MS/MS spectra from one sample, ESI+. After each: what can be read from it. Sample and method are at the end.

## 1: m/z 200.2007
57.070 (6, C4H9+), 58.994 (2), 71.086 (3, C5H11+), 74.061 (5, C3H8NO+), 74.097 (44, C4H12N+), 88.076 (14, C4H10NO+), 90.977 (13), 91.911 (3), 95.086 (3, C7H11+), 100.076 (14, C5H10NO+), 102.091 (13, C5H12NO+ (C7H14 lost)), 116.107 (3, C6H14NO+ (C6H12 lost)), 117.960 (22), 135.970 (3), 145.102 (3), 158.154 (6, C9H20NO+ (C3H6 lost)), 177.958 (3), 200.201 (100, C12H26NO+ (precursor))
Interpretation: C12H26NO+; most likely C12H25NO as [M+H]+. No structure assigned. Likely class: Fatty Acyls. Confidence 0.97. tR 358 s.
Candidates for C12H25NO [M+H]+, with the chance of each: N,N-diethyloctanamide, CCCCCCCC(=O)N(CC)CC, p=0.09; Dodecanamide, CCCCCCCCCCCC(N)=O, p=0.07; other, p=0.84

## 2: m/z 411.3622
55.055 (5, C4H7+), 69.071 (7, C5H9+), 80.948 (7), 81.070 (8, C6H9+), 83.086 (10, C6H11+), 90.917 (4), 95.086 (7, C7H11+), 109.101 (5, C8H13+), 123.117 (5, C9H15+), 146.810 (5), 149.096 (100, C10H13O+), 150.099 (5), 175.112 (51, C12H15O+), 180.948 (5), 189.128 (62, C13H17O+), 190.130 (5), 203.143 (21, C14H19O+), 222.261 (5), 371.162 (5), 411.363 (19, C29H47O+ (precursor))
Interpretation: The ion is C29H47O+. Likely class: Prenol lipids. Confidence 0.99. tR 371 s.

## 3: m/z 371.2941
67.055 (11, C5H7+), 81.070 (37, C6H9+), 93.070 (19, C7H9+), 95.086 (37, C7H11+), 105.070 (12, C8H9+), 107.086 (28, C8H11+), 109.101 (26, C8H13+), 115.075 (27, C6H11O2+), 119.086 (22, C9H11+), 121.101 (30, C9H13+), 133.101 (30, C10H13+), 135.117 (36, C10H15+), 147.117 (33, C11H15+), 149.096 (14, C10H13O+), 149.133 (30, C11H17+), 161.133 (69, C12H17+), 163.112 (10, C11H15O+), 163.148 (17, C12H19+), 175.148 (30, C13H19+), 187.148 (11, C14H19+), 189.164 (18, C14H21+), 201.164 (15, C15H21+), 203.179 (13, C15H23+), 207.138 (10, C13H19O2+), 215.180 (19, C16H23+), 235.169 (19, C15H23O2+), 289.216 (12, C19H29O2+ (C6H10 lost)), 371.294 (100, C25H39O2+ (precursor))
Interpretation: The ion is C25H39O2+. Likely class: Steroids and steroid derivatives. Confidence 1.00. tR 363 s.

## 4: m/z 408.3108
70.946 (6), 72.077 (6), 91.912 (8), 95.086 (7, C7H11+), 109.101 (10, C8H13+), 121.101 (8, C9H13+), 149.097 (57, C10H13O+), 189.127 (8, C13H17O+), 213.164 (14, C16H21+), 255.210 (8), 319.244 (9, C24H31+ (H11NO4 lost)), 337.254 (46, C24H33O+ (H9NO3 lost)), 338.256 (9), 355.264 (100, C24H35O2+ (2 H2O + NH3 lost)), 356.265 (9), 370.730 (7), 373.275 (34, C24H37O3+ (H2O + NH3 lost))
Interpretation: The ion is C24H42NO4+. Likely class: Steroids and steroid derivatives. Confidence 1.00. tR 355 s.

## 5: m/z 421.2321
80.948 (3), 90.977 (3), 141.089 (3, C6H14NaO2+), 146.982 (45, C2H5NaO4P+), 158.964 (1), 165.092 (5, C10H13O2+), 166.094 (4), 203.044 (8, C6H13NaO4P+), 221.055 (16, C6H15NaO5P+), 321.144 (34, C12H27NaO6P+), 322.148 (3), 421.233 (100, C18H39NaO7P+ (precursor))
Interpretation: C18H39NaO7P+; most likely C18H39O7P as [M+Na]+. No structure assigned. Likely class: Organic phosphoric acids and derivatives. Confidence 0.99. tR 393 s.
Candidates for C18H39O7P [M+Na]+, with the chance of each: Tri(butoxyethyl)phosphate, CCCCOCCOP(=O)(OCCOCCCC)OCCOCCCC, p=0.17; other, p=0.83

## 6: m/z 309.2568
69.070 (3, C5H9+), 81.070 (5, C6H9+), 90.977 (4), 93.070 (3, C7H9+), 95.086 (6, C7H11+), 105.070 (3, C8H9+), 107.086 (4, C8H11+), 119.086 (5, C9H11+), 145.101 (51, C11H13+), 147.117 (5, C11H15+), 149.133 (20, C11H17+), 159.118 (4, C12H15+), 167.088 (3), 199.148 (4, C15H19+), 201.163 (12, C15H21+), 213.164 (5, C16H21+ (C7H12 lost)), 215.179 (12, C16H23+ (C7H10 lost)), 227.177 (3), 245.189 (4), 291.196 (5), 300.011 (3), 309.257 (100, C23H33+ (precursor))
Interpretation: The ion is C23H33+. May be an in-source fragment. Confidence 0.93. tR 383 s.

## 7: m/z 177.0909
88.022 (5), 91.054 (4, C7H7+ (C4H6O2 lost)), 91.910 (3), 95.086 (4, C7H11+ (C4H2O2 lost)), 105.906 (3), 109.065 (3, C7H9O+ (C4H4O lost)), 119.049 (12, C8H7O+ (C3H6O lost)), 121.065 (10, C8H9O+ (C3H4O lost)), 121.101 (3, C9H13+ (C2O2 lost)), 131.086 (5, C10H11+ (CH2O2 lost)), 137.833 (3), 149.096 (18, C10H13O+ (CO lost)), 162.068 (2, C10H10O2+•), 171.835 (2), 172.190 (2), 177.091 (100, C11H13O2+ (precursor))
Interpretation: The ion is C11H13O2+. Confidence 1.00. tR 372 s.

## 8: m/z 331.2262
81.070 (28, C6H9+), 95.086 (32, C7H11+), 119.086 (30, C9H11+), 121.101 (10, C9H13+), 135.080 (26, C9H11O+), 137.133 (10, C10H17+), 149.096 (65, C10H13O+), 153.091 (40, C9H13O2+), 161.133 (31, C12H17+), 163.112 (8, C11H15O+), 165.091 (100, C10H13O2+), 175.112 (80, C12H15O+), 177.091 (8, C11H13O2+), 179.142 (13, C12H19O+), 187.113 (8, C13H15O+), 188.119 (9), 189.128 (69, C13H17O+), 191.107 (7, C12H15O2+), 203.107 (14, C13H15O2+), 203.142 (23), 205.123 (22, C13H17O2+), 215.143 (13, C15H19O+), 217.160 (14, C15H21O+), 267.176 (9, C19H23O+ (C2H8O2 lost)), 285.191 (9), 285.221 (52, C20H29O+ (CH2O2 lost)), 313.216 (9, C21H29O2+ (H2O lost)), 331.227 (74, C21H31O3+ (precursor))
Interpretation: The ion is C21H31O3+. Confidence 1.00. tR 368 s.

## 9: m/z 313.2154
91.914 (5), 93.070 (4), 95.086 (13, C7H11+), 105.071 (4), 107.086 (5, C8H11+), 109.101 (4, C8H13+), 117.069 (3), 121.102 (4), 131.085 (4), 133.102 (13, C10H13+), 142.115 (3), 145.101 (6, C11H13+), 155.086 (4), 157.102 (4, C12H13+), 159.080 (5, C11H11O+), 159.116 (32, C12H15+), 171.117 (4, C13H15+), 173.133 (6, C13H17+), 179.034 (55), 183.117 (6, C14H15+), 185.096 (35, C13H13O+), 197.133 (4, C15H17+), 211.148 (5, C16H19+), 253.195 (100, C19H25+ (C2H4O2 lost)), 254.199 (6), 266.910 (4), 267.174 (4), 277.156 (3)
Interpretation: The ion is C21H29O2+. Confidence 1.00. tR 378 s.

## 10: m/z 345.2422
75.971 (2), 81.070 (12, C6H9+), 90.977 (3), 95.085 (4), 97.101 (3), 109.101 (3), 123.117 (3), 137.060 (100, C8H9O2+), 138.064 (3), 147.081 (3), 161.096 (11, C11H13O+), 163.075 (27, C10H11O2+), 175.111 (3), 177.091 (74, C11H13O2+), 189.091 (6, C12H13O2+), 191.107 (27, C12H15O2+), 203.107 (10, C13H15O2+), 205.123 (3), 214.055 (3), 217.122 (3), 278.704 (2), 327.233 (2), 345.241 (20, C22H33O3+ (precursor))
Interpretation: The ion is C22H33O3+. Confidence 1.00. tR 390 s.

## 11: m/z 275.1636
67.012 (4), 95.086 (7, C7H11+), 105.070 (9, C8H9+), 106.086 (4), 107.085 (6, C8H11+), 145.101 (5, C11H13+), 147.116 (5, C11H15+), 156.981 (4), 189.882 (4), 211.149 (4, C16H19+ (CH2O2 + H2O lost)), 229.159 (9, C16H21O+ (CH2O2 lost)), 261.149 (6, C16H21O3+ (CH2 lost)), 275.164 (100, C17H23O3+ (precursor))
Interpretation: The ion is C17H23O3+. Confidence 0.96. tR 377 s.
Candidates for C17H22O3 [M+H]+, with the chance of each: CC12CCCC3(OC1=O)C2CCC1=CC(=O)CCC13C, p=0.21; CC1(C(=O)O)CCCC2(C)C3=CC(=O)CCC3=CCC12, p=0.09; CC12CCC3=C(COC3=O)C1CC1CC1(C)C1(CO1)C2, p=0.05; CC1C(C)C2CC1C1C3CC(C21)C1(CC(=O)OC1=O)C3, p=0.04; other, p=0.61

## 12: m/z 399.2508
55.055 (40, C4H7+), 57.070 (88, C4H9+), 59.050 (5, C3H7O+), 64.978 (5), 81.070 (3), 83.086 (36, C6H11+), 94.089 (2), 95.086 (3), 98.984 (16, H4O4P+), 101.096 (47, C6H13O+), 103.859 (2), 121.101 (2), 125.000 (5, C2H6O4P+), 131.086 (2), 142.963 (2), 143.011 (19, C2H8O5P+), 194.934 (3), 199.009 (2), 199.073 (100, C6H16O5P+), 228.879 (2), 258.282 (3), 262.920 (3), 295.076 (2), 299.162 (33, C12H28O6P+), 399.249 (8, C18H40O7P+ (precursor))
Interpretation: [M+H]+ of C18H39O7P: Tri(butoxyethyl)phosphate, CCCCOCCOP(=O)(OCCOCCCC)OCCOCCCC. Likely class: Organic phosphoric acids and derivatives. Confidence 0.97. tR 392 s.
Candidates for C18H39O7P [M+H]+, with the chance of each: Tri(butoxyethyl)phosphate, CCCCOCCOP(=O)(OCCOCCCC)OCCOCCCC, p=0.97; other, p=0.03

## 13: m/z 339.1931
159.117 (3), 253.196 (7, C19H25+ (CH3NaO3 lost)), 299.200 (6, C20H27O2+ (HNaO lost)), 321.183 (100, C20H26NaO2+ (H2O lost)), 321.257 (7), 322.186 (12), 339.194 (20, C20H28NaO3+ (precursor))
Interpretation: C20H28NaO3+; most likely C20H28O3 as [M+Na]+. No structure assigned. Confidence 0.92. tR 353 s.
Candidates for C20H28O3 [M+Na]+, with the chance of each: CC(C)(O)c1ccc2c(c1)CCC1C(C)(C(=O)O)CCCC21C, p=0.47; CC(C)c1ccc2c(c1)C(O)CC1C(C)(C(=O)O)CCCC21C, p=0.10; other, p=0.43

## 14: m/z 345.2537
60.045 (5, C2H6NO+), 95.086 (2), 129.070 (7, C10H9+), 130.065 (100, C9H8N+), 131.068 (4), 132.081 (10, C9H10N+), 156.081 (95, C11H10N+), 157.085 (5), 173.108 (3), 174.091 (52, C11H12NO+), 175.095 (2), 191.118 (27, C11H15N2O+), 327.243 (11, C21H31N2O+ (H2O lost)), 345.254 (9, C21H33N2O2+ (precursor))
Interpretation: C21H33N2O2+; most likely C21H32N2O2 as [M+H]+. No structure assigned. Likely class: Indoles and derivatives. Confidence 0.98. tR 353 s.
Candidates for C21H32N2O2 [M+H]+, with the chance of each: CCCCCCCCCC(=O)NC(CO)Cc1c[nH]c2ccccc12 (in silico), p=0.21; other, p=0.79

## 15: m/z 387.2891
81.070 (24, C6H9+), 95.085 (17, C7H11+), 105.070 (47, C8H9+), 107.086 (9, C8H11+), 109.101 (14, C8H13+), 115.075 (13, C6H11O2+), 119.086 (11, C9H11+), 121.101 (15, C9H13+), 131.086 (8, C10H11+), 133.101 (37, C10H13+), 137.060 (100, C8H9O2+), 145.101 (13, C11H13+), 147.117 (26, C11H15+), 149.133 (14, C11H17+), 159.117 (81, C12H15+), 161.133 (17, C12H17+), 165.091 (47, C10H13O2+), 173.133 (11, C13H17+), 185.133 (9, C14H17+), 199.148 (9, C15H19+), 203.107 (14, C13H15O2+), 213.163 (14, C16H21+), 227.180 (9, C17H23+), 294.320 (8), 319.239 (10), 337.253 (33, C24H33O+ (CH6O2 lost)), 369.279 (61, C25H37O2+ (H2O lost)), 387.291 (24, C25H39O3+ (precursor))
Interpretation: The ion is C25H39O3+. Confidence 0.99. tR 375 s.
Candidates, with the chance of each: COC(=O)CCC(C)C1CCC2C3=CC=C4CC(O)CCC4(C)C3CCC21C as [M+H]+, p=0.14; COC(=O)CCC(C)C1CCC2C3CC(=O)C4CC=CCC4(C)C3CCC12C as [M+H]+, p=0.04; COC(=O)CCC(C)C1CCC2C3CC(=O)C4CC(O)CCC4(C)C3CCC12C as [M+H-H2O]+, p=0.03; other, p=0.79

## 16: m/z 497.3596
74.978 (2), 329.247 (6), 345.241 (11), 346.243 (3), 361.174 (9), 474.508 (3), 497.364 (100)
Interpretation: Not annotated. tR 370 s.

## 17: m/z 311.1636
195.117 (9, C15H15+), 208.088 (4), 222.105 (17, C16H14O+•), 223.112 (52, C16H15O+ (C4H8O2 lost)), 224.117 (8), 225.128 (13, C16H17O+ (C4H6O2 lost)), 237.164 (3), 250.135 (5), 265.159 (90, C19H21O+ (CH2O2 lost)), 266.163 (8), 267.174 (19, C19H23O+ (CO2 lost)), 283.169 (100, C19H23O2+ (CO lost)), 284.173 (10), 311.164 (27, C20H23O3+ (precursor))
Interpretation: The ion is C20H23O3+. Confidence 0.97. tR 380 s.

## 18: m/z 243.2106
81.070 (6, C6H9+), 91.054 (7, C7H7+), 95.086 (11, C7H11+), 107.086 (7, C8H11+), 119.086 (6, C9H11+), 121.065 (7), 133.101 (6, C10H13+), 135.117 (7, C10H15+), 145.102 (23, C11H13+ (C7H14 lost)), 147.118 (9, C11H15+ (C7H12 lost)), 159.117 (23, C12H15+ (C6H12 lost)), 161.134 (8, C12H17+ (C6H10 lost)), 173.133 (20, C13H17+ (C5H10 lost)), 187.149 (32, C14H19+ (C4H8 lost)), 243.211 (100, C18H27+ (precursor))
Interpretation: The ion is C18H27+. Confidence 1.00. tR 377 s.
Candidates for C18H28O [M+H-H2O]+, with the chance of each: CCC=CCC=CCC=CC=CC(O)CC=CCC (in silico), p=0.04; CCC=CCC=CC=CC(O)CC=CCC=CCC (in silico), p=0.03; CCC=CCC=CCC=CCC=CC=CC(O)CC (in silico), p=0.03; other, p=0.90

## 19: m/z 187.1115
83.086 (1, C6H11+), 88.022 (6), 105.070 (1), 111.041 (1), 115.054 (1), 116.107 (1), 117.070 (25, C9H9+ (C4H6O lost)), 118.073 (1), 125.074 (1), 129.070 (1), 131.085 (2, C10H11+ (C3H4O lost)), 144.093 (1), 145.065 (17, C10H9O+ (C3H6 lost)), 145.100 (1), 146.069 (1), 159.117 (14, C12H15+ (CO lost)), 172.088 (3, C12H12O+•), 187.112 (100, C13H15O+ (precursor))
Interpretation: The ion is C13H15O+. Confidence 1.00. tR 363 s.

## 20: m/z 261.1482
55.055 (9, C4H7+), 83.049 (6, C5H7O+), 99.044 (40, C5H7O2+), 101.060 (21, C5H9O2+), 119.086 (16, C9H11+), 129.055 (7, C6H9O3+), 131.085 (7, C10H11+), 133.101 (23, C10H13+), 135.081 (15, C9H11O+), 145.101 (6, C11H13+), 147.080 (32, C10H11O+), 148.089 (6), 155.085 (7, C12H11+), 159.081 (19, C11H11O+), 161.096 (12, C11H13O+), 163.075 (14, C10H11O2+ (C6H10O lost)), 173.096 (11, C12H13O+ (C4H8O2 lost)), 173.132 (12, C13H17+ (C3H4O3 lost)), 183.117 (15, C14H15+ (C2H6O3 lost)), 187.112 (10, C13H15O+ (C3H6O2 lost)), 197.132 (13, C15H17+ (CH2O2 + H2O lost)), 199.112 (34, C14H15O+ (C2H6O2 lost)), 201.127 (22, C14H17O+ (C2H4O2 lost)), 215.143 (50, C15H19O+ (CH2O2 lost)), 225.128 (19, C16H17O+ (2 H2O lost)), 243.138 (100, C16H19O2+ (H2O lost)), 244.142 (8), 261.149 (70, C16H21O3+ (precursor))
Interpretation: C16H21O3+; most likely C16H20O3 as [M+H]+. No structure assigned. Confidence 0.81. tR 353 s.
Candidates, with the chance of each: CC(O)C=CC1C=CC(=O)C1=CCCCCCC(=O)O as [M+H-H2O]+, p=0.05; CC=CCC1C=CC(=O)C1=CCC1CCCC(=O)O1 as [M+H]+, p=0.05; other, p=0.90

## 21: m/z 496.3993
81.070 (2, C6H9+), 95.086 (7, C7H11+), 107.086 (3, C8H11+), 109.102 (9, C8H13+), 119.086 (3, C9H11+), 123.117 (3, C9H15+), 133.101 (3, C10H13+), 145.102 (12, C11H13+), 147.117 (7, C11H15+), 159.117 (9, C12H15+), 161.133 (3, C12H17+), 171.117 (4, C13H15+), 173.134 (3, C13H17+), 199.148 (5, C15H19+), 201.164 (2, C15H21+), 213.165 (8, C16H21+), 215.179 (3, C16H23+), 227.181 (8), 241.196 (3, C18H25+), 253.195 (2, C19H25+), 255.212 (9, C19H27+), 317.247 (2), 329.247 (3), 407.333 (2, C29H43O+ (H11NO4 lost)), 425.342 (100, C29H45O2+ (H9NO3 lost)), 426.346 (16), 443.351 (32, C29H47O3+ (2 H2O + NH3 lost)), 444.357 (3)
Interpretation: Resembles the [M+NH4]+ spectrum of trihydroxycholestanoic acid (CC(CCCC(C)C1CCC2C3C(O)CC4CC(O)CCC4(C)C3CC(O)C12C)C(=O)O, m/z 468.3684); the precursor differs by +C2H4. Ion C29H54NO5+, neutral C29H50O5. The link is tentative. tR 387 s.

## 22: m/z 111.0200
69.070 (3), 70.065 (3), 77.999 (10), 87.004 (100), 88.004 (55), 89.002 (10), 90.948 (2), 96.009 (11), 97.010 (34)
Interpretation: No confident match or formula. tR 393 s.

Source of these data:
Species: Rattus norvegicus
Mass spectrometer: Q Exactive
Preparation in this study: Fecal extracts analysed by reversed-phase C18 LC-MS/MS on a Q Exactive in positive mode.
Setting: chronic disruption of rhythms
Treatment: prebiotic diet
Material: feces
Project: ONR Primary - Rat - fecal
Repository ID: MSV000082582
